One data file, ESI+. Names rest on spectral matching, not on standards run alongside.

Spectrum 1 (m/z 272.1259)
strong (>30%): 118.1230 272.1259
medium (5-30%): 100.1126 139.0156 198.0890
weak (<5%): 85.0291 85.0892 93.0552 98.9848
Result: Composition C9H23NO6P+; not identified further. Class: Glycerophospholipids. This ion alone may not settle the call. Confidence 0.97. Retention time: 37 s.

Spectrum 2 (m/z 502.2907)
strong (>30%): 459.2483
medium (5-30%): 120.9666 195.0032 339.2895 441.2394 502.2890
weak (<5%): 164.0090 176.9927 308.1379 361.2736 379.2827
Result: Lipid LPE 18:1 (C23H46NO7P, [M+Na]+), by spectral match. Belongs to lysophosphatidylethanolamine. Retention time: 355 s.

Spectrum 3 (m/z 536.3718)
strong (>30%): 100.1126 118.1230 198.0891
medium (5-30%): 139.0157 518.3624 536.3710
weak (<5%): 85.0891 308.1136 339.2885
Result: C27H55NO7P+; most likely C27H55NO7P as [M]+. No structure assigned. Class: Glycerophospholipids. Confidence 0.85. Retention time: 368 s.
Possible structures for C27H55NO7P [M]+ (probability): CCCCCCCCC=CCCCCCCCC(=O)OCC(O)COP(=O)(O)OCCC[N+](C)(C)C (in silico) (14%); not listed (86%)

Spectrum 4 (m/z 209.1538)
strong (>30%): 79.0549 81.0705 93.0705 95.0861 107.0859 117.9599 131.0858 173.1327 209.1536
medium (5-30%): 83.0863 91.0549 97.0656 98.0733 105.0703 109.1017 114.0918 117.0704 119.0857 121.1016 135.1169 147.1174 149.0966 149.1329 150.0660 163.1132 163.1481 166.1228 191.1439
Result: Composition C13H21O2+; not identified further. Confidence 1.00. Retention time: 537 s.

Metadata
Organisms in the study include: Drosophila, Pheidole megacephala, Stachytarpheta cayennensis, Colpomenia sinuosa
Acquired on: Q Exactive
This injection: latitude and longitude as deposited: 21.62 N, 158.02 W; material: insect; method: C18 reverse phase, positive mode, Q Exactive; extract: methanol-water (4:1)
Dataset: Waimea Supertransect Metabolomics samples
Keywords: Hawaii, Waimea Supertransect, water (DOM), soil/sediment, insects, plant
